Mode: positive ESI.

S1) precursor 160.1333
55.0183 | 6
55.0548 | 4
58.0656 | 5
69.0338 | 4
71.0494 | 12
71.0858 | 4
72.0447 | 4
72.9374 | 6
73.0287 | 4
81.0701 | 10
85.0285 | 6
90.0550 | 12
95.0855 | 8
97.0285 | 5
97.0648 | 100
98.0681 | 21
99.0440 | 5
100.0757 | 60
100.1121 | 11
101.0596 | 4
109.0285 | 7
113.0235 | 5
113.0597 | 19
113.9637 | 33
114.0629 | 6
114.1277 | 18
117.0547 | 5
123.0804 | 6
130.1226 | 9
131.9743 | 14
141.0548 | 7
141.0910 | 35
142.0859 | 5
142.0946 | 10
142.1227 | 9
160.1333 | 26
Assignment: Composition C8H18NO2+; not identified further. Confidence 1.00. Retention time: 36 s.
Assigned peaks: 55.0183: C3H3O+; 55.0548: C4H7+; 58.0656: C3H8N+; 69.0338: C4H5O+; 71.0494: C4H7O+; 71.0858: C5H11+; 73.0287: C3H5O2+; 81.0701: C6H9+; 85.0285: C4H5O2+; 90.0550: C3H8NO2+; 95.0855: C7H11+; 97.0648: C6H9O+; 100.0757: C5H10NO+; 100.1121: C6H14N+; 114.1277: C7H16N+; 130.1226: C7H16NO+; 142.1227: C8H16NO+; 160.1333: C8H18NO2+ (precursor)

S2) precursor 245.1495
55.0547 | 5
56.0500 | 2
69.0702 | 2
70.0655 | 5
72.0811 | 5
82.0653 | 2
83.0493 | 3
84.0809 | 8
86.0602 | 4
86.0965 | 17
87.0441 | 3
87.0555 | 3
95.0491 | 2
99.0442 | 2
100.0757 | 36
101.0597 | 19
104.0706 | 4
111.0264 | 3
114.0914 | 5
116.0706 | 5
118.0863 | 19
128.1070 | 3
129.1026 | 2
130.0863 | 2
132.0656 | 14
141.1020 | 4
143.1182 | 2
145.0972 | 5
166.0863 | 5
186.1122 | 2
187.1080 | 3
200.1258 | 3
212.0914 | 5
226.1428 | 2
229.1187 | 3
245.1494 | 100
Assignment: Composition C11H21N2O4+; not identified further. Confidence 0.98. Retention time: 29 s.
Assigned peaks: 55.0547: C4H7+; 56.0500: C3H6N+; 69.0702: C5H9+; 70.0655: C4H8N+; 72.0811: C4H10N+; 82.0653: C5H8N+; 83.0493: C5H7O+; 84.0809: C5H10N+; 86.0602: C4H8NO+; 86.0965: C5H12N+; 87.0441: C4H7O2+; 87.0555: C3H7N2O+; 95.0491: C6H7O+; 99.0442: C5H7O2+; 100.0757: C5H10NO+; 101.0597: C5H9O2+; 104.0706: C4H10NO2+; 114.0914: C6H12NO+; 116.0706: C5H10NO2+; 118.0863: C5H12NO2+; 128.1070: C7H14NO+; 129.1026: C6H13N2O+; 130.0863: C6H12NO2+; 132.0656: C5H10NO3+; 141.1020: C7H13N2O+; 143.1182: C7H15N2O+; 145.0972: C6H13N2O2+; 166.0863: C9H12NO2+; 186.1122: C9H16NO3+; 187.1080: C8H15N2O3+; 229.1187: C10H17N2O4+; 245.1494: C11H21N2O4+ (precursor)

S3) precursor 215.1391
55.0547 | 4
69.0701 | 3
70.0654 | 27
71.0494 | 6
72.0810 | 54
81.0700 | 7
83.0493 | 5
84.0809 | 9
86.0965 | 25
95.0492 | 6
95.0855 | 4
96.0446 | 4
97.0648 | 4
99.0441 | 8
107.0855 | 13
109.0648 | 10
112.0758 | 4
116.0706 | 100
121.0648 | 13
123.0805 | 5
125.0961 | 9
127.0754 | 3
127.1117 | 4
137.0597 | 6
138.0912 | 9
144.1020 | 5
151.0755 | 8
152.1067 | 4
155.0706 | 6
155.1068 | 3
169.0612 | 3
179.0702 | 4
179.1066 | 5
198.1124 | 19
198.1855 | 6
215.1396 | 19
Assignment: Composition C10H19N2O3+; not identified further. Class: Carboxylic acids and derivatives. Confidence 1.00. Retention time: 36 s.
Assigned peaks: 55.0547: C4H7+; 70.0654: C4H8N+; 71.0494: C4H7O+; 72.0810: C4H10N+; 81.0700: C6H9+; 83.0493: C5H7O+; 84.0809: C5H10N+; 86.0965: C5H12N+; 95.0492: C6H7O+; 97.0648: C6H9O+; 99.0441: C5H7O2+; 107.0855: C8H11+; 109.0648: C7H9O+; 116.0706: C5H10NO2+; 121.0648: C8H9O+; 123.0805: C8H11O+; 125.0961: C8H13O+; 137.0597: C8H9O2+; 138.0912: C8H12NO+; 144.1020: C7H14NO2+; 151.0755: C9H11O2+; 152.1067: C9H14NO+; 155.0706: C8H11O3+; 198.1124: C10H16NO3+; 215.1396: C10H19N2O3+ (precursor)

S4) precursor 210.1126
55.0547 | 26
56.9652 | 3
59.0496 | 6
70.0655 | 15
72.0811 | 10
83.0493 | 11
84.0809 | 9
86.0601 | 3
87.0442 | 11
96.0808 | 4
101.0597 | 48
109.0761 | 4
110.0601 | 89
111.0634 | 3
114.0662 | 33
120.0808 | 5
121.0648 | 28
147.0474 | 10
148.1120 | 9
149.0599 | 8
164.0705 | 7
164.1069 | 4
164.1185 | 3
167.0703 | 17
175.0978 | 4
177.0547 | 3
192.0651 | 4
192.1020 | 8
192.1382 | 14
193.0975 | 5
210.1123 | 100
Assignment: Composition C11H16NO3+; not identified further. Confidence 0.99. Retention time: 28 s.
Possible structures for C11H15NO3 [M+H]+ (probability): 5-(4-methyl-2-oxo-1-pyridinyl)pentanoic acid, Cc1ccn(CCCCC(=O)O)c(=O)c1, p=0.06; 5-(3-methyl-2-oxo-1-pyridinyl)pentanoic acid, Cc1cccn(CCCCC(=O)O)c1=O, p=0.04; none of these, p=0.90
Assigned peaks: 55.0547: C4H7+; 59.0496: C3H7O+; 70.0655: C4H8N+; 72.0811: C4H10N+; 83.0493: C5H7O+; 84.0809: C5H10N+; 87.0442: C4H7O2+; 96.0808: C6H10N+; 101.0597: C5H9O2+; 110.0601: C6H8NO+; 120.0808: C8H10N+; 121.0648: C8H9O+; 148.1120: C10H14N+; 149.0599: C9H9O2+; 164.0705: C9H10NO2+; 164.1069: C10H14NO+; 167.0703: C9H11O3+; 192.1020: C11H14NO2+; 210.1123: C11H16NO3+ (precursor)

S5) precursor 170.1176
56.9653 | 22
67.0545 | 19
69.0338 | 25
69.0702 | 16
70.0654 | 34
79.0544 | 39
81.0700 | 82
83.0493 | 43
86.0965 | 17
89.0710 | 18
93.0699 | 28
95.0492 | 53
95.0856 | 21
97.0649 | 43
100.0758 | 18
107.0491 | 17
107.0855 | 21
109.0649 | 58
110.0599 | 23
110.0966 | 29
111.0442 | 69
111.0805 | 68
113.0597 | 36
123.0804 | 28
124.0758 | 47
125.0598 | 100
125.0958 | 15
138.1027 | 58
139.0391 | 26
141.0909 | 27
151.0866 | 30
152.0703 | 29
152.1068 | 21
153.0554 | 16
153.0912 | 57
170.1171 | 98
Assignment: Composition C9H16NO2+; not identified further. Confidence 1.00. Retention time: 33 s.
Possible structures for C9H12O2 [M+NH4]+ (probability): CC1=CC(=O)CC(C)(C)C1=O, p=0.16; none of these, p=0.84
Assigned peaks: 67.0545: C5H7+; 69.0338: C4H5O+; 69.0702: C5H9+; 70.0654: C4H8N+; 79.0544: C6H7+; 81.0700: C6H9+; 83.0493: C5H7O+; 86.0965: C5H12N+; 93.0699: C7H9+; 95.0492: C6H7O+; 95.0856: C7H11+; 97.0649: C6H9O+; 100.0758: C5H10NO+; 107.0491: C7H7O+; 107.0855: C8H11+; 109.0649: C7H9O+; 110.0599: C6H8NO+; 110.0966: C7H12N+; 111.0442: C6H7O2+; 111.0805: C7H11O+; 113.0597: C6H9O2+; 123.0804: C8H11O+; 124.0758: C7H10NO+; 125.0598: C7H9O2+; 125.0958: C8H13O+; 141.0909: C8H13O2+; 152.1068: C9H14NO+; 153.0912: C9H13O2+; 170.1171: C9H16NO2+ (precursor)

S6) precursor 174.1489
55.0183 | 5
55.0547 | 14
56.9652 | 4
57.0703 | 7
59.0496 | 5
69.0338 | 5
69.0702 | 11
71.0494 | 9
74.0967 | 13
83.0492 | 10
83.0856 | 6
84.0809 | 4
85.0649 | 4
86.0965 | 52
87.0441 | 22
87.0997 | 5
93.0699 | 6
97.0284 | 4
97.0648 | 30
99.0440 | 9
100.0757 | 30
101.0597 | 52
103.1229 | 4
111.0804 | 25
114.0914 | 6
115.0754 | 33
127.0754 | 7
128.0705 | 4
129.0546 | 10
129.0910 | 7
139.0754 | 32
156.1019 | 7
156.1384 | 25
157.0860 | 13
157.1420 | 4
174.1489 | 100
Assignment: Ion C9H20NO2+, likely [M+H]+ of C9H19NO2; structure open. Confidence 0.85. Retention time: 29 s.
Possible structures for C9H16O2 [M+NH4]+ (probability): 4-Hydroxynonenal, CCCCCC(O)C=CC=O, p=0.14; none of these, p=0.86
Assigned peaks: 55.0183: C3H3O+; 55.0547: C4H7+; 57.0703: C4H9+; 59.0496: C3H7O+; 69.0338: C4H5O+; 69.0702: C5H9+; 71.0494: C4H7O+; 74.0967: C4H12N+; 83.0492: C5H7O+; 83.0856: C6H11+; 84.0809: C5H10N+; 85.0649: C5H9O+; 86.0965: C5H12N+; 87.0441: C4H7O2+; 93.0699: C7H9+; 97.0648: C6H9O+; 100.0757: C5H10NO+; 101.0597: C5H9O2+; 111.0804: C7H11O+; 114.0914: C6H12NO+; 115.0754: C6H11O2+; 129.0910: C7H13O2+; 156.1384: C9H18NO+; 174.1489: C9H20NO2+ (precursor)

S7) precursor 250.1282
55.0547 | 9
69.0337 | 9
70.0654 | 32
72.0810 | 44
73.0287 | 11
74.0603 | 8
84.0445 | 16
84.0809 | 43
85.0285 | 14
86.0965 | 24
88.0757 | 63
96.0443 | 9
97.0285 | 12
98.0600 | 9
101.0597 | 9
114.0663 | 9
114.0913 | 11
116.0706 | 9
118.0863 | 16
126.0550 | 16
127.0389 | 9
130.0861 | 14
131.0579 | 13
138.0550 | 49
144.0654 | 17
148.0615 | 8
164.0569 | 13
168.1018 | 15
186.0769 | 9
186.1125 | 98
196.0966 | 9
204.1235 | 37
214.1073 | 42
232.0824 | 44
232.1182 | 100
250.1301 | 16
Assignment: Ion C10H20NO6+, likely [M+H]+ of C10H19NO6; structure open. Confidence 0.93. Retention time: 22 s.
Assigned peaks: 55.0547: C4H7+; 69.0337: C4H5O+; 70.0654: C4H8N+; 72.0810: C4H10N+; 73.0287: C3H5O2+; 74.0603: C3H8NO+; 84.0445: C4H6NO+; 84.0809: C5H10N+; 85.0285: C4H5O2+; 86.0965: C5H12N+; 88.0757: C4H10NO+; 96.0443: C5H6NO+; 97.0285: C5H5O2+; 98.0600: C5H8NO+; 101.0597: C5H9O2+; 114.0913: C6H12NO+; 116.0706: C5H10NO2+; 118.0863: C5H12NO2+; 126.0550: C6H8NO2+; 127.0389: C6H7O3+; 130.0861: C6H12NO2+; 138.0550: C7H8NO2+; 144.0654: C6H10NO3+; 168.1018: C9H14NO2+; 186.0769: C8H12NO4+; 186.1125: C9H16NO3+; 196.0966: C10H14NO3+; 204.1235: C9H18NO4+; 214.1073: C10H16NO4+; 232.1182: C10H18NO5+; 250.1301: C10H20NO6+ (precursor)

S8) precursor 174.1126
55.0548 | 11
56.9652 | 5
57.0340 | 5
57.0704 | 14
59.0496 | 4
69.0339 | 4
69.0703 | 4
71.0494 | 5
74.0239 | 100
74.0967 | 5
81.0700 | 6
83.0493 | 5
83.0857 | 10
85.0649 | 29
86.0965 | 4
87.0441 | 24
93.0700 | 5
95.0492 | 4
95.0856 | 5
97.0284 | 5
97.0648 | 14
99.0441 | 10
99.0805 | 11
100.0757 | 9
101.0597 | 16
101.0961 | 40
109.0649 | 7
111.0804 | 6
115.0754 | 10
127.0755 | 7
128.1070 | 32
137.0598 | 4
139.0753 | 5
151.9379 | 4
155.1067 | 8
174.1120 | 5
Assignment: Ion C8H16NO3+, likely [M+H]+ of C8H15NO3; structure open. Confidence 0.98. Retention time: 35 s.
Possible structures for C8H15NO3 [M+H]+ (probability): 2-amino-4-oxooctanoic acid, CCCCC(=O)CC(N)C(=O)O, p=0.12; CC(C)CC(=O)CC(N)C(=O)O (in silico), p=0.04; none of these, p=0.84
Assigned peaks: 55.0548: C4H7+; 57.0340: C3H5O+; 57.0704: C4H9+; 59.0496: C3H7O+; 69.0339: C4H5O+; 69.0703: C5H9+; 71.0494: C4H7O+; 74.0239: C2H4NO2+; 74.0967: C4H12N+; 81.0700: C6H9+; 83.0493: C5H7O+; 83.0857: C6H11+; 85.0649: C5H9O+; 87.0441: C4H7O2+; 93.0700: C7H9+; 95.0856: C7H11+; 97.0284: C5H5O2+; 97.0648: C6H9O+; 99.0441: C5H7O2+; 99.0805: C6H11O+; 100.0757: C5H10NO+; 101.0597: C5H9O2+; 101.0961: C6H13O+; 109.0649: C7H9O+; 111.0804: C7H11O+; 115.0754: C6H11O2+; 127.0755: C7H11O2+; 128.1070: C7H14NO+; 139.0753: C8H11O2+; 174.1120: C8H16NO3+ (precursor)

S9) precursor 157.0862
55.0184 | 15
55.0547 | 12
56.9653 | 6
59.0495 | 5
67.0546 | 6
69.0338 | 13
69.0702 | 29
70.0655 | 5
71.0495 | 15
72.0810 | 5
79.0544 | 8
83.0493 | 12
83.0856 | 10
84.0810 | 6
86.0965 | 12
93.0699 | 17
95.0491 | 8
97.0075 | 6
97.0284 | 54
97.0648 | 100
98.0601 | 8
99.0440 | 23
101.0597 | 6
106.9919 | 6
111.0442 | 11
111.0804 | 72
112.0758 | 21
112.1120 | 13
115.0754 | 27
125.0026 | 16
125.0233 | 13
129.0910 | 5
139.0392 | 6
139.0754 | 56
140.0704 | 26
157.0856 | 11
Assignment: The ion is best explained as C8H13O3+. Retention time: 28 s.
Assigned peaks: 55.0184: C3H3O+; 55.0547: C4H7+; 59.0495: C3H7O+; 67.0546: C5H7+; 69.0338: C4H5O+; 69.0702: C5H9+; 71.0495: C4H7O+; 79.0544: C6H7+; 83.0493: C5H7O+; 83.0856: C6H11+; 93.0699: C7H9+; 95.0491: C6H7O+; 97.0284: C5H5O2+; 97.0648: C6H9O+; 99.0440: C5H7O2+; 101.0597: C5H9O2+; 111.0442: C6H7O2+; 111.0804: C7H11O+; 115.0754: C6H11O2+; 129.0910: C7H13O2+; 139.0754: C8H11O2+; 157.0856: C8H13O3+ (precursor)

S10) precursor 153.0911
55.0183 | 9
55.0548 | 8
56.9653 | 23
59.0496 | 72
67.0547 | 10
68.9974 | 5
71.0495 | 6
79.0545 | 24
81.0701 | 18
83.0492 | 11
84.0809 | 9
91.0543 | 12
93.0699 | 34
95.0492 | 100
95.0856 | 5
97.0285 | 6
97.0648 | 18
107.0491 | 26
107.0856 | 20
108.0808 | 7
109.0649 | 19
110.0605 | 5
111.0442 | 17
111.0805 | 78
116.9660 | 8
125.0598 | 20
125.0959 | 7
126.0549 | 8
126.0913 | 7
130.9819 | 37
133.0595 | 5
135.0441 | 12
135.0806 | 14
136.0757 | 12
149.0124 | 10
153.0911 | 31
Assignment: Composition C9H13O2+; not identified further. Confidence 1.00. Retention time: 32 s.
Assigned peaks: 55.0183: C3H3O+; 55.0548: C4H7+; 59.0496: C3H7O+; 67.0547: C5H7+; 68.9974: C3HO2+; 71.0495: C4H7O+; 79.0545: C6H7+; 81.0701: C6H9+; 83.0492: C5H7O+; 91.0543: C7H7+; 93.0699: C7H9+; 95.0492: C6H7O+; 95.0856: C7H11+; 97.0285: C5H5O2+; 97.0648: C6H9O+; 107.0491: C7H7O+; 107.0856: C8H11+; 109.0649: C7H9O+; 111.0442: C6H7O2+; 111.0805: C7H11O+; 125.0598: C7H9O2+; 125.0959: C8H13O+; 135.0806: C9H11O+; 153.0911: C9H13O2+ (precursor)

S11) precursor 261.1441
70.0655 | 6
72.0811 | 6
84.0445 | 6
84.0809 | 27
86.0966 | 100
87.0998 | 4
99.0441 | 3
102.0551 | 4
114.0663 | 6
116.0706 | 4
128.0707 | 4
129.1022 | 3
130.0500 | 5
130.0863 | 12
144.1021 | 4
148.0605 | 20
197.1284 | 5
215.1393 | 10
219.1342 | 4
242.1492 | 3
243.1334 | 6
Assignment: Formula C11H20N2O5, ion [M+H]+. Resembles Leu-Glu (CC(C)CC(N)C(=O)NC(CCC(=O)O)C(=O)O) but not peak for peak; possibly an isomer. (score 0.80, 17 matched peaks). Retention time: 25 s.
Assigned peaks: 70.0655: C4H8N+; 72.0811: C4H10N+; 84.0445: C4H6NO+; 84.0809: C5H10N+; 86.0966: C5H12N+; 102.0551: C4H8NO2+; 116.0706: C5H10NO2+; 129.1022: C6H13N2O+; 130.0500: C5H8NO3+; 130.0863: C6H12NO2+; 148.0605: C5H10NO4+; 215.1393: C10H19N2O3+; 243.1334: C11H19N2O4+

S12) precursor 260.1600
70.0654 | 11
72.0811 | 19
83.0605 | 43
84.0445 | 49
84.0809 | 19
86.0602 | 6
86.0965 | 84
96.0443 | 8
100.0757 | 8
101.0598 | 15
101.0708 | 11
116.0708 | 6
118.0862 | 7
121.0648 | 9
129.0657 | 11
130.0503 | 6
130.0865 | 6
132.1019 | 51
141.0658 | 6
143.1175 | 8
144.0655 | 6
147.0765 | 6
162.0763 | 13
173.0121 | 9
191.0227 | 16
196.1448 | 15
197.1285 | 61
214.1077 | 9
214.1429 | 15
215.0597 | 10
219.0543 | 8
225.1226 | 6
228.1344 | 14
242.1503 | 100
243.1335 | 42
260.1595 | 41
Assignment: Ion C11H22N3O4+, likely [M+H]+ of C11H21N3O4; structure open. Confidence 0.97. Retention time: 36 s.
Assigned peaks: 70.0654: C4H8N+; 72.0811: C4H10N+; 83.0605: C4H7N2+; 84.0445: C4H6NO+; 84.0809: C5H10N+; 86.0602: C4H8NO+; 86.0965: C5H12N+; 96.0443: C5H6NO+; 100.0757: C5H10NO+; 101.0598: C5H9O2+; 101.0708: C4H9N2O+; 116.0708: C5H10NO2+; 118.0862: C5H12NO2+; 121.0648: C8H9O+; 129.0657: C5H9N2O2+; 130.0503: C5H8NO3+; 130.0865: C6H12NO2+; 132.1019: C6H14NO2+; 141.0658: C6H9N2O2+; 143.1175: C7H15N2O+; 144.0655: C6H10NO3+; 147.0765: C5H11N2O3+; 162.0763: C6H12NO4+; 196.1448: C10H18N3O+; 197.1285: C10H17N2O2+; 214.1077: C10H16NO4+; 225.1226: C11H17N2O3+; 228.1344: C10H18N3O3+; 242.1503: C11H20N3O3+; 243.1335: C11H19N2O4+; 260.1595: C11H22N3O4+ (precursor)

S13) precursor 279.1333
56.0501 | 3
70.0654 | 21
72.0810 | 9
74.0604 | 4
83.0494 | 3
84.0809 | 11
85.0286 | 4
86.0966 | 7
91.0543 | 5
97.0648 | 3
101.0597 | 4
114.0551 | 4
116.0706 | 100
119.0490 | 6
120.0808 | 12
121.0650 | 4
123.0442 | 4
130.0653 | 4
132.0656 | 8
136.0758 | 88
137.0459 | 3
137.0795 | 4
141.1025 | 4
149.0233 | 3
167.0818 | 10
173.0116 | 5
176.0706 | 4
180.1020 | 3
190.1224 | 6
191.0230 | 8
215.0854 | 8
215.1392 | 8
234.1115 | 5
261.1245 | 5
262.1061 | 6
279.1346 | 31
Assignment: [M+H]+ of C14H18N2O4. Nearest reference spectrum tyrosyl-proline, NC(Cc1ccc(O)cc1)C(=O)N1CCCC1C(=O)O; the fit is partial, so an isomer is as likely. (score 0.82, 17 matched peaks). Retention time: 37 s.
Assigned peaks: 70.0654: C4H8N+; 72.0810: C4H10N+; 84.0809: C5H10N+; 85.0286: C4H5O2+; 86.0966: C5H12N+; 91.0543: C7H7+; 114.0551: C5H8NO2+; 116.0706: C5H10NO2+; 119.0490: C8H7O+; 120.0808: C8H10N+; 121.0650: C8H9O+; 136.0758: C8H10NO+; 149.0233: C8H5O3+; 234.1115: C13H16NO3+; 262.1061: C14H16NO4+; 279.1346: C14H19N2O4+ (precursor)

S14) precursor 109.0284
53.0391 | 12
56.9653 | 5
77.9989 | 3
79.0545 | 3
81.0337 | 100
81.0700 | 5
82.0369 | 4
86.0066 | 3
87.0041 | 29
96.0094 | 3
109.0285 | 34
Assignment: Composition C6H5O2+; not identified further. Confidence 1.00. Retention time: 26 s.
Possible structures (probability): 1,4-benzoquinone, O=C1C=CC(=O)C=C1 as [M+H]+, p=0.27; 5-Hydroxymethyl-2-furancarboxaldehyde, O=Cc1ccc(CO)o1 as [M+H-H2O]+, p=0.10; 1,2-Benzoquinone, O=C1C=CC=CC1=O as [M+H]+, p=0.06; none of these, p=0.57
Assigned peaks: 53.0391: C4H5+; 81.0337: C5H5O+; 109.0285: C6H5O2+ (precursor)

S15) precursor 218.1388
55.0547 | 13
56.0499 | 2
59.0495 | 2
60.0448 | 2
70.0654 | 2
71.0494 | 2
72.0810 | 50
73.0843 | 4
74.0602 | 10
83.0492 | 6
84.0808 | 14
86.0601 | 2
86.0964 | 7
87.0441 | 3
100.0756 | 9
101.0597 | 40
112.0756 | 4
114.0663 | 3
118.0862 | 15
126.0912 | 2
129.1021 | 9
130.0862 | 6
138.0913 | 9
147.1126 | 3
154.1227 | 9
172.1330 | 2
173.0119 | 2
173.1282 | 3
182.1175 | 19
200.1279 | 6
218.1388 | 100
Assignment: Composition C10H20NO4+; not identified further. Confidence 1.00. Retention time: 24 s.
Assigned peaks: 55.0547: C4H7+; 60.0448: C2H6NO+; 70.0654: C4H8N+; 72.0810: C4H10N+; 74.0602: C3H8NO+; 83.0492: C5H7O+; 84.0808: C5H10N+; 86.0601: C4H8NO+; 86.0964: C5H12N+; 87.0441: C4H7O2+; 100.0756: C5H10NO+; 101.0597: C5H9O2+; 112.0756: C6H10NO+; 118.0862: C5H12NO2+; 126.0912: C7H12NO+; 130.0862: C6H12NO2+; 138.0913: C8H12NO+; 154.1227: C9H16NO+; 172.1330: C9H18NO2+; 182.1175: C10H16NO2+; 200.1279: C10H18NO3+; 218.1388: C10H20NO4+ (precursor)

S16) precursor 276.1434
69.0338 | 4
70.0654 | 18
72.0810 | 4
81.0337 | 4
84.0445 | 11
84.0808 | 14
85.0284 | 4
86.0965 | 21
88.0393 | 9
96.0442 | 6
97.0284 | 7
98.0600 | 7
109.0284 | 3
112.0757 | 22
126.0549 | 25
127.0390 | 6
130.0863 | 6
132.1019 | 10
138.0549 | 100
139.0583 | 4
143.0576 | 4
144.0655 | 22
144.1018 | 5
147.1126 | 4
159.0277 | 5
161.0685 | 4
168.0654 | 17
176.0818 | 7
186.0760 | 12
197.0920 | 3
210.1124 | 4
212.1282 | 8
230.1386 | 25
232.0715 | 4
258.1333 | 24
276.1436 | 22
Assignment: Composition C12H22NO6+; not identified further. Confidence 1.00. Retention time: 24 s.
Possible structures for C12H23NO7 [M+H-H2O]+ (probability): CC(C)CC(NC(C=O)C(O)C(O)C(O)CO)C(=O)O, p=0.24; CC(C)CC(NCC(=O)C(O)C(O)C(O)CO)C(=O)O, p=0.06; none of these, p=0.70
Assigned peaks: 70.0654: C4H8N+; 81.0337: C5H5O+; 84.0445: C4H6NO+; 84.0808: C5H10N+; 86.0965: C5H12N+; 88.0393: C3H6NO2+; 96.0442: C5H6NO+; 97.0284: C5H5O2+; 98.0600: C5H8NO+; 112.0757: C6H10NO+; 126.0549: C6H8NO2+; 127.0390: C6H7O3+; 130.0863: C6H12NO2+; 132.1019: C6H14NO2+; 138.0549: C7H8NO2+; 144.0655: C6H10NO3+; 144.1018: C7H14NO2+; 186.0760: C8H12NO4+; 212.1282: C11H18NO3+; 230.1386: C11H20NO4+; 258.1333: C12H20NO5+; 276.1436: C12H22NO6+ (precursor)

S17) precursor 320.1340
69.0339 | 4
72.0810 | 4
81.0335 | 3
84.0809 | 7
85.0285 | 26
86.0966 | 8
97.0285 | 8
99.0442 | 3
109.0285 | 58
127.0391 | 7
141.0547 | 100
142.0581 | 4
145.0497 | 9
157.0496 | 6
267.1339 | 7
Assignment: Composition C13H22NO8+; not identified further. Class: Organooxygen compounds. Confidence 1.00. Retention time: 28 s.
Assigned peaks: 85.0285: C4H5O2+; 97.0285: C5H5O2+; 109.0285: C6H5O2+; 127.0391: C6H7O3+; 141.0547: C7H9O3+; 145.0497: C6H9O4+; 157.0496: C7H9O4+

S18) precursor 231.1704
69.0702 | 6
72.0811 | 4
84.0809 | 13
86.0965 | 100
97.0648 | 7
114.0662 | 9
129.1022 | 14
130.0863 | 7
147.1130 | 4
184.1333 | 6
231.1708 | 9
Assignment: Ion C11H23N2O3+, likely [M+H]+ of C11H22N2O3; structure open. Confidence 0.97. Retention time: 33 s.
Assigned peaks: 69.0702: C5H9+; 84.0809: C5H10N+; 86.0965: C5H12N+; 97.0648: C6H9O+; 129.1022: C6H13N2O+; 130.0863: C6H12NO2+; 147.1130: C6H15N2O2+; 184.1333: C10H18NO2+; 231.1708: C11H23N2O3+ (precursor)

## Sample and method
Source given for the study: environmental samples
Instrument: Q Exactive
Preparation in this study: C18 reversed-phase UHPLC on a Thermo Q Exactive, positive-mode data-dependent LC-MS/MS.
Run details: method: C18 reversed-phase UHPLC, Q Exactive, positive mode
Title: EMP 500 Metabolomics
Keywords: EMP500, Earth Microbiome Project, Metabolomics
